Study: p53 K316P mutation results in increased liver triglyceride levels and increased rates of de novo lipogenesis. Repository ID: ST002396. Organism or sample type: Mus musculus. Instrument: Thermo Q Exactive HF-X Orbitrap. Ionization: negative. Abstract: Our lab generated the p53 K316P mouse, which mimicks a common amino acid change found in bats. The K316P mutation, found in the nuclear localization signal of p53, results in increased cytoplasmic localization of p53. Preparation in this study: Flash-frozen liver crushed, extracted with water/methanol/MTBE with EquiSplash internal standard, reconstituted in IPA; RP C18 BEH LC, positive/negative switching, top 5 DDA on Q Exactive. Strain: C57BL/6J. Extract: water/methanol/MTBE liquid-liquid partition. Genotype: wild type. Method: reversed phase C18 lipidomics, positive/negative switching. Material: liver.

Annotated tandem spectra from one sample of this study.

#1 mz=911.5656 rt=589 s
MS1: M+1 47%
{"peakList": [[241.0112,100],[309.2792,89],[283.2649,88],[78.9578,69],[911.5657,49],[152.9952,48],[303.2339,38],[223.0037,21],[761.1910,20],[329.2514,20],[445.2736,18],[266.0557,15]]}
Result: Level 3: PI 40:5 | C49H85O13P | [M-H]-.
Annotated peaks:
  283.2649: C18H35O2-
  303.2339: C20H31O2-
  445.2736: C23H42O6P-
  911.5657: precursor

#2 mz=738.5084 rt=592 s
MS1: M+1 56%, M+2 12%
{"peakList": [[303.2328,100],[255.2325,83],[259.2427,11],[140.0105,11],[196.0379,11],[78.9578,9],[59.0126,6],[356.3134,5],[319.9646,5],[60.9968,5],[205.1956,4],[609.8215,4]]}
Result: Fragments are those of a phosphatidylethanolamine. Mass fits PE 16:0_20:4, C41H74NO8P, as [M-H]-.
Annotated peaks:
  196.0379: C5H11NO5P-
  303.2328: C20H31O2-

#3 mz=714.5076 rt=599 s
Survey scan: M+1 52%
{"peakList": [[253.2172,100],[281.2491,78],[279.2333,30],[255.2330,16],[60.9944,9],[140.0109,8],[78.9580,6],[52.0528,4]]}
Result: Fragments are those of a phosphatidylethanolamine. Mass fits PE 16:1_18:1, C39H74NO8P, as [M-H]-.
Annotated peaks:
  253.2172: C16H29O2-
  255.2330: C16H31O2-
  279.2333: C18H31O2-
  281.2491: C18H33O2-

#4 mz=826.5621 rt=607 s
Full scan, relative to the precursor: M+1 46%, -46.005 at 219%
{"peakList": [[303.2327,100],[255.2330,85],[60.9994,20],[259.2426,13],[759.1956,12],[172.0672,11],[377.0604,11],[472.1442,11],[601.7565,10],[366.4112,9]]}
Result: Ion formula C45H81NO10P-; adduct and structure open. Confidence 0.96.
Annotated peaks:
  255.2330: C16H31O2-
  303.2327: C20H31O2-
  366.4112: C25H52N-

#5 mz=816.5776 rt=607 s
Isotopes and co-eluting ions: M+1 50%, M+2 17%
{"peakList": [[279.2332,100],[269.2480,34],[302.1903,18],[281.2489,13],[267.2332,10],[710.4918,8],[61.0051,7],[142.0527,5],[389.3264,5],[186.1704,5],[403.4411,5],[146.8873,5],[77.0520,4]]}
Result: Best ion formula, uncertain: C44H83NO10P-.
Annotated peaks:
  267.2332: C17H31O2-
  279.2332: C18H31O2-
  281.2489: C18H33O2-
  302.1903: C15H29NO3P-

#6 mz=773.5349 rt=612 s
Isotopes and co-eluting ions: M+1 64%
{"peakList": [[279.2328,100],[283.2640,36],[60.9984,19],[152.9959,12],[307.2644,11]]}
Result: Level 3: PG 18:0_18:2 | C42H79O10P | [M-H]-.
Annotated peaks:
  152.9959: C3H6O5P-
  279.2328: C18H31O2-
  283.2640: C18H35O2-
  307.2644: C20H35O2-

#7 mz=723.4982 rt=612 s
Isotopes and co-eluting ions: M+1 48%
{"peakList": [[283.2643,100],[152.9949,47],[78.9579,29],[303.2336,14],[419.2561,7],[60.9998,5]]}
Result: [M-H]- of PA 18:0_20:4, C41H73O8P (rule-based lipid annotation).
Annotated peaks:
  283.2643: C18H35O2-
  303.2336: C20H31O2-

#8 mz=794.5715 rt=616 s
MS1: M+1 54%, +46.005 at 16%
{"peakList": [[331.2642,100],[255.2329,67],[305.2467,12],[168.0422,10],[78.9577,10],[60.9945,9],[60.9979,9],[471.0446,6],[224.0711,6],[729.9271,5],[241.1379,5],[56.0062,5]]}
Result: C45H81NO8P-; most likely C45H82NO8P as [M-H]-. No structure assigned. Confidence 0.96.
Candidates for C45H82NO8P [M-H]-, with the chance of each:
  0.17 PE-NMe2(16:0/22:4(7Z,10Z,13Z,16Z)), CCCCCC=CCC=CCC=CCC=CCCCCCC(=O)OC(COC(=O)CCCCCCCCCCCCCCC)COP(=O)(O)OCCN(C)C
  0.11 PE-NMe2(22:4(7Z,10Z,13Z,16Z)/16:0), CCCCCC=CCC=CCC=CCC=CCCCCCC(=O)OCC(COP(=O)(O)OCCN(C)C)OC(=O)CCCCCCCCCCCCCCC
  0.05 PE-NMe2(20:3(8Z,11Z,14Z)/18:1(9Z)), CCCCCC=CCC=CCC=CCCCCCCC(=O)OCC(COP(=O)(O)OCCN(C)C)OC(=O)CCCCCCCC=CCCCCCCCC
  0.67 other
Annotated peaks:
  255.2329: C16H31O2-
  331.2642: C22H35O2-

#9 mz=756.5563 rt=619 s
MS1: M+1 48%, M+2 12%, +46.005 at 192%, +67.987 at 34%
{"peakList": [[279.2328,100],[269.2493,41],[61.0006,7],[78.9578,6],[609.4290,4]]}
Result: Ion formula C42H79NO8P-; adduct and structure open. Confidence 0.99.
Annotated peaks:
  269.2493: C17H33O2-
  279.2328: C18H31O2-
  609.4290: C35H62O6P- (C7H17NO2 lost)

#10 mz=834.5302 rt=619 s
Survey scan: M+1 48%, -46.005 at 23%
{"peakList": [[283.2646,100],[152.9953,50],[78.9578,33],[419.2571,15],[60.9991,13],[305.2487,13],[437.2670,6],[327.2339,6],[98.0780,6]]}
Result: Ion formula C46H77NO10P-; adduct and structure open. Confidence 0.98.
Annotated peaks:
  283.2646: C18H35O2-
  305.2487: C20H33O2-
  327.2339: C22H31O2-
  419.2571: C21H40O6P-
  437.2670: C21H42O7P-

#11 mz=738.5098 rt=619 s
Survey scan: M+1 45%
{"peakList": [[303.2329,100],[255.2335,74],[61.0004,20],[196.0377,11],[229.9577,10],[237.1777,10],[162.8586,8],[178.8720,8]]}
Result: Fragments are those of a phosphatidylethanolamine. Mass fits PE 16:0_20:4, C41H74NO8P, as [M-H]-.
Annotated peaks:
  196.0377: C5H11NO5P-
  255.2335: C16H31O2-
  303.2329: C20H31O2-

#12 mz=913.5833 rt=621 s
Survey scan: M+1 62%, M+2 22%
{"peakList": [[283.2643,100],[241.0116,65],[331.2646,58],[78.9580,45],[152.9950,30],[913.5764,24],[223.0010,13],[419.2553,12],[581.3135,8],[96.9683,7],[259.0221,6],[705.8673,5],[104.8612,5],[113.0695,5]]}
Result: phosphatidylinositol; PI 18:0_22:4; C49H87O13P; [M-H]-.
Annotated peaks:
  283.2643: C18H35O2-
  331.2646: C22H35O2-
  581.3135: C27H50O11P-
  913.5764: precursor

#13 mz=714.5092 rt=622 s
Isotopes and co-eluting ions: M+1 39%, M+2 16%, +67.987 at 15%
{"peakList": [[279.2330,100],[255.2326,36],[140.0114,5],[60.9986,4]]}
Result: PE 16:0_18:2, C39H74NO8P, [M-H]-; phosphatidylethanolamine by its class-specific fragments.
Annotated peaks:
  140.0114: C2H7NO4P-
  279.2330: C18H31O2-

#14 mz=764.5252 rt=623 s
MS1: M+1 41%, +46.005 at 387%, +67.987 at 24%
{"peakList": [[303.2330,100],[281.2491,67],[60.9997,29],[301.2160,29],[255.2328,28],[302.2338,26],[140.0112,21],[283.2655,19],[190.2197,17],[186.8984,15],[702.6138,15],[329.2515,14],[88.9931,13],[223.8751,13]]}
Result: Level 3: PE 18:1_20:4 | C43H76NO8P | [M-H]-.
Annotated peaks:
  140.0112: C6H4O4-•
  255.2328: C16H31O2-
  281.2491: C18H33O2-
  283.2655: C18H35O2-
  302.2338: C16H32NO4-
  303.2330: C20H31O2-

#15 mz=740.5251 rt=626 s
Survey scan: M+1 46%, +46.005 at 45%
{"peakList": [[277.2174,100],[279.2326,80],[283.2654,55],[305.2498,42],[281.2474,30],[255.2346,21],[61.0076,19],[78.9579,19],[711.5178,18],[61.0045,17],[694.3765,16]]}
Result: C41H75NO8P-; most likely C41H76NO8P as [M-H]-. No structure assigned. Confidence 0.98.
Annotated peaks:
  255.2346: C16H31O2-
  277.2174: C18H29O2-
  283.2654: C18H35O2-
  305.2498: C20H33O2-

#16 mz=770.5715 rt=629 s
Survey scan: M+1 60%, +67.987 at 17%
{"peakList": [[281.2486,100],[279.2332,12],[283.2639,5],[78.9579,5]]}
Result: C43H81NO8P-; most likely C43H82NO8P as [M-H]-. No structure assigned. Confidence 0.98.
Candidates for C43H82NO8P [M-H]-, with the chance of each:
  0.14 PE-NMe2(18:1(11Z)/18:1(9Z)), CCCCCCC=CCCCCCCCCCC(=O)OCC(COP(=O)(O)OCCN(C)C)OC(=O)CCCCCCCC=CCCCCCCCC
  0.86 other
Annotated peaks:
  279.2332: C18H31O2-
  281.2486: C18H33O2-

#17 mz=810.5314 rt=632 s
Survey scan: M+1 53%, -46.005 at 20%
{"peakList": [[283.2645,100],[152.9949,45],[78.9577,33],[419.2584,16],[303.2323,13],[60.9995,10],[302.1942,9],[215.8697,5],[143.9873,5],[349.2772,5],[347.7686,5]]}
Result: Ion formula C44H77NO10P-; adduct and structure open. Class: Glycerophospholipids. Confidence 0.96.
Annotated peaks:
  283.2645: C18H35O2-
  349.2772: C22H37O3-
  419.2584: C21H40O6P-

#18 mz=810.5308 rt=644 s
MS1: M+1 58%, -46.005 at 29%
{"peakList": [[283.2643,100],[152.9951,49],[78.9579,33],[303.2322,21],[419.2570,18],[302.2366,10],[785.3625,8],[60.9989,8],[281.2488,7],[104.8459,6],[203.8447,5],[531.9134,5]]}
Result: Ion formula C44H77NO10P-; adduct and structure open. Class: Glycerophospholipids. Confidence 0.96.
Annotated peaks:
  281.2488: C18H33O2-
  283.2643: C18H35O2-
  419.2570: C21H40O6P-

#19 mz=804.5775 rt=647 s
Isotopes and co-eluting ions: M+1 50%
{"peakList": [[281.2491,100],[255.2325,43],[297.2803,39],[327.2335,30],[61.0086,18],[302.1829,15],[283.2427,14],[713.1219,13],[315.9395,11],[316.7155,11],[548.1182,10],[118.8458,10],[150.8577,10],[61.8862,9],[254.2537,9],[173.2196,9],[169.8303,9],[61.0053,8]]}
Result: Lipid PC 34:1 (C42H82NO8P, [M+HCOO]-); chains and positions are not fixed. Confidence 1.00.
Annotated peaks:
  281.2491: C18H33O2-
  297.2803: C19H37O2-
  327.2335: C22H31O2-

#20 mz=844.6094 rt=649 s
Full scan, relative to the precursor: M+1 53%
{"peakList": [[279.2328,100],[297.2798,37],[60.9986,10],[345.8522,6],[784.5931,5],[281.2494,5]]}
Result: Head-group and chain ions give phosphatidylcholine: PC 18:2_19:0, C45H86NO8P, [M+HCOO]-.
Annotated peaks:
  279.2328: C18H31O2-
  281.2494: C18H33O2-
  297.2798: C19H37O2-

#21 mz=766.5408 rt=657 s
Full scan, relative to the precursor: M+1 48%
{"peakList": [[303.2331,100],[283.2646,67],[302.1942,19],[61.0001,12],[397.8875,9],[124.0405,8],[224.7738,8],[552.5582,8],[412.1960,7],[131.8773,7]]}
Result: C43H77NO8P-; most likely C43H78NO8P as [M-H]-. No structure assigned. Class: Glycerophospholipids. Confidence 0.93.
Annotated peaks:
  124.0405: C6H6NO2-
  283.2646: C18H35O2-
  303.2331: C20H31O2-

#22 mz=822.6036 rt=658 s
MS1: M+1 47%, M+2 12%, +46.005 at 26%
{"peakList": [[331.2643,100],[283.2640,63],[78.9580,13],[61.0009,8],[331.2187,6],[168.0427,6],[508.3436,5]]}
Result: C47H85NO8P-; most likely C47H86NO8P as [M-H]-. No structure assigned. Confidence 0.93.
Candidates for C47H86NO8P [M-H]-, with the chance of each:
  0.19 CCCCCC=CCC=CCC=CCC=CCCCCCC(=O)OC(COC(=O)CCCCCCCCCCCCCCCCC)COP(=O)(O)OCCN(C)C
  0.11 CCCCCC=CCC=CCC=CCC=CCCCCCC(=O)OCC(COP(=O)(O)OCCN(C)C)OC(=O)CCCCCCCCCCCCCCCCC
  0.70 other
Annotated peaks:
  168.0427: C4H11NO4P-
  283.2640: C18H35O2-
  331.2643: C22H35O2-
  508.3436: C25H51NO7P-

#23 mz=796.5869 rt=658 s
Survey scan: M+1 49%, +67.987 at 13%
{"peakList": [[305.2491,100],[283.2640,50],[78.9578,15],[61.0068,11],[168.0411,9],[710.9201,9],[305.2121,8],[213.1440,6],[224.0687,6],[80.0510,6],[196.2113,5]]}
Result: C45H83NO8P-; most likely C45H84NO8P as [M-H]-. No structure assigned. Class: Glycerophospholipids. Confidence 0.96.
Candidates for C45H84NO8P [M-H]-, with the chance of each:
  0.22 CCCCCCCCC=CCC=CCC=CCCCC(=O)OC(COC(=O)CCCCCCCCCCCCCCCCC)COP(=O)(O)OCCN(C)C
  0.06 CCCCCCCCC=CCC=CCC=CCCCC(=O)OCC(COP(=O)(O)OCCN(C)C)OC(=O)CCCCCCCCCCCCCCCCC
  0.72 other
Annotated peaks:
  80.0510: C5H6N-
  283.2640: C18H35O2-
  305.2121: C19H29O3-
  305.2491: C20H33O2-

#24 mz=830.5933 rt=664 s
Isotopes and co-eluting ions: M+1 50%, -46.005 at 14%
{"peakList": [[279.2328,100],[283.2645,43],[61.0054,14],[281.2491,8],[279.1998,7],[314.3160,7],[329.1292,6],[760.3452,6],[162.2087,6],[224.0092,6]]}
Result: Ion formula C45H85NO10P-; adduct and structure open. Confidence 1.00.
Annotated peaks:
  279.2328: C18H31O2-
  281.2491: C18H33O2-
  283.2645: C18H35O2-

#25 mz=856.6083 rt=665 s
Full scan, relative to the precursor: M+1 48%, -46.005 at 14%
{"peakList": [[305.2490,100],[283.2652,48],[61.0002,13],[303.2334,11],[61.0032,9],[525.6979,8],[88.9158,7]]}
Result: Ion formula C47H87NO10P-; adduct and structure open. Confidence 0.99.
Annotated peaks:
  283.2652: C18H35O2-
  303.2334: C20H31O2-
  305.2490: C20H33O2-

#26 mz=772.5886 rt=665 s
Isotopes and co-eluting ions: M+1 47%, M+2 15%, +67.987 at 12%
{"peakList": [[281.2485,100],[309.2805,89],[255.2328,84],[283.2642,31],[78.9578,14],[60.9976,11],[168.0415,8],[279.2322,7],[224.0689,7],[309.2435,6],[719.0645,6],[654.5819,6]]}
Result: C43H83NO8P-; most likely C43H84NO8P as [M-H]-. No structure assigned. Class: Glycerophospholipids. Confidence 0.95.
Annotated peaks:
  255.2328: C16H31O2-
  281.2485: C18H33O2-
  283.2642: C18H35O2-
  309.2435: C19H33O3-
  309.2805: C20H37O2-

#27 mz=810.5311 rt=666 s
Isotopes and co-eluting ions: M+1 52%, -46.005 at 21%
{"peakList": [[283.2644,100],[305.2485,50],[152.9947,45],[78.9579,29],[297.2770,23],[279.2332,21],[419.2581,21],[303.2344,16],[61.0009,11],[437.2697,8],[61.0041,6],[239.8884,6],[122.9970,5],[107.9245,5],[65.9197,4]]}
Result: Ion formula C44H77NO10P-; adduct and structure open. Confidence 0.96.
Annotated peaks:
  279.2332: C18H31O2-
  283.2644: C18H35O2-
  303.2344: C20H31O2-
  305.2485: C20H33O2-
  419.2581: C21H40O6P-

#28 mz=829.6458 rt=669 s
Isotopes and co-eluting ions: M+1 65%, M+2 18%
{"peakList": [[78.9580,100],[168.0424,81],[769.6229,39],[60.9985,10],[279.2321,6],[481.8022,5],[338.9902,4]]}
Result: [M+HCOO]- of SM 40:2;O2, C45H89N2O6P (rule-based lipid annotation).
Annotated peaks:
  769.6229: C44H86N2O6P- (C2H4O2 lost)

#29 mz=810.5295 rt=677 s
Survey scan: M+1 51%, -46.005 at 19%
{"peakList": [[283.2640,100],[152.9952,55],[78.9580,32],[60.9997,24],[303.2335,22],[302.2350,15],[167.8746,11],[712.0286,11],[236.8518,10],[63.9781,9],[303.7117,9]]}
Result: Ion formula C44H77NO10P-; adduct and structure open. Confidence 0.96.
Annotated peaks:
  283.2640: C18H35O2-
  302.2350: C16H32NO4-
  303.2335: C20H31O2-
